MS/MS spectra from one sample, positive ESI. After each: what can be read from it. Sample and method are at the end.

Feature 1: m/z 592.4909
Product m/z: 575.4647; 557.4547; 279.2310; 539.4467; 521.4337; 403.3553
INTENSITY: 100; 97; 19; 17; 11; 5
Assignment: Likely formula C36H62O5 ([M+NH4]+, ion C36H66NO5+). (p = 0.90). It comes off at 181 s.
Fragment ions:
  279.2310 C18H31O2+
  403.3553 C27H47O2+
  521.4337 C36H57O2+ (H9NO3 lost)
  539.4467 C36H59O3+ (2 H2O + NH3 lost)
  557.4547 C36H61O4+ (H2O + NH3 lost)
  575.4647 C36H63O5+ (NH3 lost)

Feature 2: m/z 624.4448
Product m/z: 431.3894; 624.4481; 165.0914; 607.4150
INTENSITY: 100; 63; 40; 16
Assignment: Likely formula C35H58O8 ([M+NH4]+, ion C35H62NO8+). (p = 1.00). It comes off at 181 s.
Candidates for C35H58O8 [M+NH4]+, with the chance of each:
  Cc1c(C)c2c(c(C)c1OC1OC(C(=O)O)C(O)C(O)C1O)CCC(C)(CCCC(C)CCCC(C)CCCC(C)C)O2 (in silico): 0.23
  none of these: 0.77
Fragment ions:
  165.0914 C10H13O2+
  431.3894 C29H51O2+
  624.4481 C35H62NO8+ (precursor)

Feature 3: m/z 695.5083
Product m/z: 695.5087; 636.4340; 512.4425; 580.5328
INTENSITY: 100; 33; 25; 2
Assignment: Lipid SM 32:2;O2 (C37H73N2O6P, [M+Na]+); chains and positions are not fixed. (p = 0.96). It comes off at 274 s.
Fragment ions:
  512.4425 C32H59NNaO2+
  636.4340 C34H64NNaO6P+ (C3H9N lost)
  695.5087 C37H73N2NaO6P+ (precursor)

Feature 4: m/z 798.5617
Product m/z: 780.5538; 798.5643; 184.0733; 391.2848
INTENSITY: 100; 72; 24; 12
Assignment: Likely formula C44H80NO9P ([M+H]+, ion C44H81NO9P+). Class: Glycerophospholipids. (p = 0.91). It comes off at 275 s.
Fragment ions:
  184.0733 C5H15NO4P+
  391.2848 C24H39O4+
  780.5538 C44H79NO8P+ (H2O lost)
  798.5643 C44H81NO9P+ (precursor)

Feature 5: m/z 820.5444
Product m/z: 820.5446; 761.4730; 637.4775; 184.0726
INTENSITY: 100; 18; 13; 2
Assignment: Likely formula C44H80NO9P ([M+Na]+, ion C44H80NNaO9P+). (p = 0.92). It comes off at 275 s.
Fragment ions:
  761.4730 C41H71NaO9P+ (C3H9N lost)
  820.5446 C44H80NNaO9P+ (precursor)

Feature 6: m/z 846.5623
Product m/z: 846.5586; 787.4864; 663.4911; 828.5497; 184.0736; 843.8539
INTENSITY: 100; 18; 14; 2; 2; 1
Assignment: Lipid PC 38:5;O (C46H82NO9P, [M+Na]+); chains and positions are not fixed. (p = 0.93). It comes off at 278 s.
Fragment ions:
  787.4864 C43H73NaO9P+ (C3H9N lost)
  828.5497 C46H80NNaO8P+ (H2O lost)
  846.5586 C46H82NNaO9P+ (precursor)

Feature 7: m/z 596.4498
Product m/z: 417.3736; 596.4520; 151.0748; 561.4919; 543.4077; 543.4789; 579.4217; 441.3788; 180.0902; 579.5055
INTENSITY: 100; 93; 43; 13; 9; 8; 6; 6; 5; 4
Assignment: Likely formula C34H58O7 ([M+NH4]+, ion C34H62NO7+). Class: Prenol lipids. (p = 0.96). It comes off at 281 s.
Candidates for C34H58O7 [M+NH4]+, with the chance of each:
  Cc1c(OC2OC(CO)C(O)C(O)C2O)cc2c(c1C)OC(C)(CCCC(C)CCCC(C)CCCC(C)C)CC2 (in silico): 0.08
  Cc1c(C)c2c(c(C3OC(CO)C(O)C(O)C3O)c1O)CCC(C)(CCCC(C)CCCC(C)CCCC(C)C)O2: 0.05
  none of these: 0.87
Fragment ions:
  151.0748 C9H11O2+
  417.3736 C28H49O2+
  543.4077 C34H55O5+ (2 H2O + NH3 lost)
  596.4520 C34H62NO7+ (precursor)

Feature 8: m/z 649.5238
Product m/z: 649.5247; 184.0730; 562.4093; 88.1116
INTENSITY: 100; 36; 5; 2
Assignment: Level 3: SM 30:0;O2 | C35H73N2O6P | [M+H]+. Sum composition; the individual chains are not resolved. It comes off at 281 s.
Fragment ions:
  88.1116 C5H14N+
  184.0730 C5H15NO4P+
  649.5247 C35H74N2O6P+ (precursor)

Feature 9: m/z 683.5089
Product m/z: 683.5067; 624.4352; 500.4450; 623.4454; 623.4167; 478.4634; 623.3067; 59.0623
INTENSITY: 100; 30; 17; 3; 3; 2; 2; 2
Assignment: Likely formula C36H73N2O6P ([M+Na]+, ion C36H73N2NaO6P+). Class: Sphingolipids. (p = 0.93). It comes off at 288 s.
Fragment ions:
  623.4454 C34H65NaO6P+ (C2H8N2 lost)
  624.4352 C33H64NNaO6P+ (C3H9N lost)
  683.5067 C36H73N2NaO6P+ (precursor)

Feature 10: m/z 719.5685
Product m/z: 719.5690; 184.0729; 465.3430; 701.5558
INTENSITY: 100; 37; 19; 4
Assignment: Likely formula C39H79N2O7P ([M+H]+, ion C39H80N2O7P+). (p = 0.92). It comes off at 291 s.
Fragment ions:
  184.0729 C5H15NO4P+
  465.3430 C23H50N2O5P+
  719.5690 C39H80N2O7P+ (precursor)

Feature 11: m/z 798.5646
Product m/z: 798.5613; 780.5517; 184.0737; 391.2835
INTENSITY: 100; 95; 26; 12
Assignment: Likely formula C44H80NO9P ([M+H]+, ion C44H81NO9P+). (p = 0.91). It comes off at 299 s.
Fragment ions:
  184.0737 C5H15NO4P+
  391.2835 C24H39O4+
  780.5517 C44H79NO8P+ (H2O lost)
  798.5613 C44H81NO9P+ (precursor)

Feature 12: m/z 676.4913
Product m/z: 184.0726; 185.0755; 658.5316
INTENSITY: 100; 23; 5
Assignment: phosphatidylcholine; PC 28:1; C36H70NO8P; [M+H]+. Sum composition; the individual chains are not resolved. It comes off at 305 s.
Fragment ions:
  184.0726 C5H15NO4P+

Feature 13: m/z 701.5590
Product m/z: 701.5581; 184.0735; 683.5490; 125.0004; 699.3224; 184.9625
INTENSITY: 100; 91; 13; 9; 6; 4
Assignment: [M+H]+ of SM 34:2;O2, C39H77N2O6P (rule-based lipid annotation). It comes off at 318 s.
Fragment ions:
  125.0004 C2H6O4P+
  184.0735 C5H15NO4P+
  683.5490 C39H76N2O5P+ (H2O lost)
  701.5581 C39H78N2O6P+ (precursor)

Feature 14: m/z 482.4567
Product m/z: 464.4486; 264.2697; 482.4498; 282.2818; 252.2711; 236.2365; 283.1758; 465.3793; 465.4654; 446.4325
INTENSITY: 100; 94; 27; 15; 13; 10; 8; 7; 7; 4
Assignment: Head-group and chain ions give ceramide: Cer 18:1;O2/12:0, C30H59NO3, [M+H]+. It comes off at 328 s.
Fragment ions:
  236.2365 C16H30N+
  264.2697 C18H34N+
  464.4486 C30H58NO2+ (H2O lost)

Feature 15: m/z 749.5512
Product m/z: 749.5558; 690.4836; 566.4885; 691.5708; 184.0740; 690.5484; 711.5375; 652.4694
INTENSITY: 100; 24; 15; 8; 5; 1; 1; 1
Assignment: Likely formula C41H79N2O6P ([M+Na]+, ion C41H79N2NaO6P+). (p = 0.98). It comes off at 331 s.
Fragment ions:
  690.4836 C38H70NNaO6P+ (C3H9N lost)
  749.5558 C41H79N2NaO6P+ (precursor)

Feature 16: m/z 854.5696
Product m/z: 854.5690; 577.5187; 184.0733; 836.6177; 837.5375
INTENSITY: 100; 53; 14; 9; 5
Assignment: Level 4: C43H85NO13P+. It comes off at 335 s.
Fragment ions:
  184.0733 C5H15NO4P+
  577.5187 C37H69O4+
  854.5690 C43H85NO13P+ (precursor)

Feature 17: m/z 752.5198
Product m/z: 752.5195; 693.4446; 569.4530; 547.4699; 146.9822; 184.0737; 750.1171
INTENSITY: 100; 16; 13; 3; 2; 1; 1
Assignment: Likely formula C40H76NO8P ([M+Na]+, ion C40H76NNaO8P+). (p = 0.98). It comes off at 342 s.
Fragment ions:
  146.9822 C2H5NaO4P+
  693.4446 C37H67NaO8P+ (C3H9N lost)
  752.5195 C40H76NNaO8P+ (precursor)

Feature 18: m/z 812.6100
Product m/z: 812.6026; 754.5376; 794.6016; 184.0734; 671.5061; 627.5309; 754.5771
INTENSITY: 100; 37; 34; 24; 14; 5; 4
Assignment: [M+H]+ of PC 38:3, C46H86NO8P (rule-based lipid annotation). Sum composition; the individual chains are not resolved. It comes off at 345 s.
Fragment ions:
  184.0734 C5H15NO4P+
  671.5061 C38H72O7P+
  754.5376 C42H77NO8P+ (C4H10 lost)
  754.5771 C43H81NO7P+ (C3H6O lost)

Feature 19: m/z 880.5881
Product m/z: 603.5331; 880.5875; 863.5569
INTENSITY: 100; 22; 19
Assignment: [M+NH4]+ of PI 36:2, C45H83O13P (rule-based lipid annotation). Only the total of carbons and double bonds is known. It comes off at 345 s.
Fragment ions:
  603.5331 C39H71O4+
  880.5875 C45H87NO13P+ (precursor)

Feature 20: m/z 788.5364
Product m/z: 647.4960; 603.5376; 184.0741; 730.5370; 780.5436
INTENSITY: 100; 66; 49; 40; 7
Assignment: phosphatidylserine; PS 36:2; C42H78NO10P; [M+H]+. Only the total of carbons and double bonds is known. It comes off at 349 s.
Fragment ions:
  603.5376 C39H71O4+
  730.5370 C40H77NO8P+ (C2H2O2 lost)

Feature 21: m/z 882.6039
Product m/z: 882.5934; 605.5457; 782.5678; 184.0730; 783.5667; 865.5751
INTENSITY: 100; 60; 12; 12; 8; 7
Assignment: Fragments are those of a phosphatidylinositol. Mass fits PI 36:1, C45H85O13P, as [M+NH4]+. Only the total of carbons and double bonds is known. It comes off at 371 s.

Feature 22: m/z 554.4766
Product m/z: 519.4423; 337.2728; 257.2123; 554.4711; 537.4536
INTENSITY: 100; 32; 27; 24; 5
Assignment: DG 12:0_18:2, C33H60O5, [M+NH4]+; diacylglycerol by its class-specific fragments. Double-bond positions are not determined. It comes off at 384 s.
Fragment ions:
  257.2123 C15H29O3+
  337.2728 C21H37O3+
  519.4423 C33H59O4+ (H2O + NH3 lost)
  537.4536 C33H61O5+ (NH3 lost)

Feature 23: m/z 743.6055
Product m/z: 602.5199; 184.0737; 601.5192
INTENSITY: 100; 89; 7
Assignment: [M+H]+ of SM 37:2;O2, C42H83N2O6P (rule-based lipid annotation). It comes off at 385 s.
Fragment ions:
  184.0737 C5H15NO4P+

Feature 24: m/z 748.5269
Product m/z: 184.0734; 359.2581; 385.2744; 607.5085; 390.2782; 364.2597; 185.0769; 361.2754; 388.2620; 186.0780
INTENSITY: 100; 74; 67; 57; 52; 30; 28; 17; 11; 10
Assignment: Ion formula C43H75NO7P+; adduct and structure open. (p = 1.00). It comes off at 385 s.
Fragment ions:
  184.0734 C5H15NO4P+
  359.2581 C23H35O3+
  361.2754 C23H37O3+
  364.2597 C18H39NO4P+
  607.5085 C41H67O3+

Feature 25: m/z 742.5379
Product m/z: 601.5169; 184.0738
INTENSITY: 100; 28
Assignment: Ion formula C41H77NO8P+; adduct and structure open. (p = 0.98). It comes off at 393 s.
Fragment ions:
  184.0738 C5H15NO4P+
  601.5169 C39H69O4+

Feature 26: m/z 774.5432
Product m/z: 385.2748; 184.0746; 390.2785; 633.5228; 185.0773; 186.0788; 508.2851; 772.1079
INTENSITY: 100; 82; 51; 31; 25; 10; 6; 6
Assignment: Ion formula C45H77NO7P+; adduct and structure open. Class: Glycerophospholipids. (p = 0.99). It comes off at 400 s.
Fragment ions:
  184.0746 C5H15NO4P+
  385.2748 C25H37O3+
  508.2851 C27H43NO6P+

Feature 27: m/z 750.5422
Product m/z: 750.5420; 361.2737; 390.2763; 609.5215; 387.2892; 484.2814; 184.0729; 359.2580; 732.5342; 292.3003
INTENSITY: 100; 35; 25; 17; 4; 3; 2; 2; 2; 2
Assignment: Ion formula C43H77NO7P+; adduct and structure open. (p = 0.99). It comes off at 410 s.
Fragment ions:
  184.0729 C5H15NO4P+
  292.3003 C20H38N+
  359.2580 C23H35O3+
  361.2737 C23H37O3+
  387.2892 C25H39O3+
  390.2763 C20H41NO4P+
  484.2814 C25H43NO6P+
  732.5342 C43H75NO6P+ (H2O lost)
  750.5420 C43H77NO7P+ (precursor)

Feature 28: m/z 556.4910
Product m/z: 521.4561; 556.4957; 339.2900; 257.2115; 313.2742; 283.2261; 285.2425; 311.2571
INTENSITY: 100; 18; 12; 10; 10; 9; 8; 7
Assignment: Likely formula C33H62O5 ([M+NH4]+, ion C33H66NO5+). (p = 0.98). It comes off at 412 s.
Fragment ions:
  257.2115 C15H29O3+
  283.2261 C17H31O3+
  285.2425 C17H33O3+
  311.2571 C19H35O3+
  313.2742 C19H37O3+
  339.2900 C21H39O3+
  521.4561 C33H61O4+ (H2O + NH3 lost)
  556.4957 C33H66NO5+ (precursor)

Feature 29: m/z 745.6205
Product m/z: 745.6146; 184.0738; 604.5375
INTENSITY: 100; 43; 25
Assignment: sphingomyelin; SM 37:1;O2; C42H85N2O6P; [M+H]+. It comes off at 413 s.
Fragment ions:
  184.0738 C5H15NO4P+
  745.6146 C42H86N2O6P+ (precursor)

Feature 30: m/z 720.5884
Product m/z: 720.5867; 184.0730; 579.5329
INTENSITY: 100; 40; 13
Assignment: Lipid: PC O-32:0 (C40H82NO7P, [M+H]+). Only the total of carbons and double bonds is known. It comes off at 428 s.
Fragment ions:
  184.0730 C5H15NO4P+
  579.5329 C37H71O4+
  720.5867 C40H83NO7P+ (precursor)

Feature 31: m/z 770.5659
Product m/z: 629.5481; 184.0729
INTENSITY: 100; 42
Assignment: Ion formula C43H81NO8P+; adduct and structure open. (p = 1.00). It comes off at 433 s.
Fragment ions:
  184.0729 C5H15NO4P+
  629.5481 C41H73O4+

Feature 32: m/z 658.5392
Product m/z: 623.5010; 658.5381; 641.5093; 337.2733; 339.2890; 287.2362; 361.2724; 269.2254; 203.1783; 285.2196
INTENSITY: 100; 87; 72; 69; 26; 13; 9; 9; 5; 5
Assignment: Fragments are those of a diacylglycerol. Mass fits DG 38:6, C41H68O5, as [M+NH4]+. It comes off at 436 s.
Fragment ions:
  269.2254 C20H29+
  287.2362 C20H31O+
  337.2733 C21H37O3+
  339.2890 C21H39O3+
  361.2724 C23H37O3+
  623.5010 C41H67O4+ (H2O + NH3 lost)
  658.5381 C41H72NO5+ (precursor)

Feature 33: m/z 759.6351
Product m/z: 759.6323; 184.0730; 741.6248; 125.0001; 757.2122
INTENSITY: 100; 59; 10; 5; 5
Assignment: sphingomyelin; SM 38:1;O2; C43H87N2O6P; [M+H]+. Only the total of carbons and double bonds is known. It comes off at 436 s.
Fragment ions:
  125.0001 C2H6O4P+
  184.0730 C5H15NO4P+
  741.6248 C43H86N2O5P+ (H2O lost)
  759.6323 C43H88N2O6P+ (precursor)

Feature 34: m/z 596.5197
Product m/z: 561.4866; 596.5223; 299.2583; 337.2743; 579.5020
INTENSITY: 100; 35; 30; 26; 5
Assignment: Level 3: DG 15:0_18:2 | C36H66O5 | [M+NH4]+. It comes off at 438 s.
Fragment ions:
  299.2583 C18H35O3+
  337.2743 C21H37O3+
  561.4866 C36H65O4+ (H2O + NH3 lost)
  579.5020 C36H67O5+ (NH3 lost)
  596.5223 C36H70NO5+ (precursor)

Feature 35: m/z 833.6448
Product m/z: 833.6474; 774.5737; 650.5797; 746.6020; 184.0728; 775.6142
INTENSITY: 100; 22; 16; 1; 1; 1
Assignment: Lipid SM 42:3;O2 (C47H91N2O6P, [M+Na]+); chains and positions are not fixed. (p = 0.96). It comes off at 439 s.
Fragment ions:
  774.5737 C44H82NNaO6P+ (C3H9N lost)
  833.6474 C47H91N2NaO6P+ (precursor)

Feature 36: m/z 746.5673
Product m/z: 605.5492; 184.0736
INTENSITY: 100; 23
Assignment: Ion formula C41H81NO8P+; adduct and structure open. Class: Glycerophospholipids. (p = 1.00). It comes off at 448 s.
Fragment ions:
  184.0736 C5H15NO4P+
  605.5492 C39H73O4+

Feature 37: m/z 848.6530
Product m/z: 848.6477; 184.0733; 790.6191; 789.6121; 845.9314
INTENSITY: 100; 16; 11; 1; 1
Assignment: Lipid: PC O-42:6 (C50H90NO7P, [M+H]+). It comes off at 449 s.
Fragment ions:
  184.0733 C5H15NO4P+
  789.6121 C48H86O6P+ (C2H5NO lost)
  848.6477 C50H91NO7P+ (precursor)

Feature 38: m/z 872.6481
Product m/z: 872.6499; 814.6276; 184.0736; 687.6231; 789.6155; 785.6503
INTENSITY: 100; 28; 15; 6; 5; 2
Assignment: Level 3: PC O-44:8 | C52H90NO7P | [M+H]+. It comes off at 450 s.
Fragment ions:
  184.0736 C5H15NO4P+
  789.6155 C48H86O6P+ (C4H5NO lost)
  814.6276 C50H87O6P+•
  872.6499 C52H91NO7P+ (precursor)

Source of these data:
This injection: run type: pooled QC
Dataset: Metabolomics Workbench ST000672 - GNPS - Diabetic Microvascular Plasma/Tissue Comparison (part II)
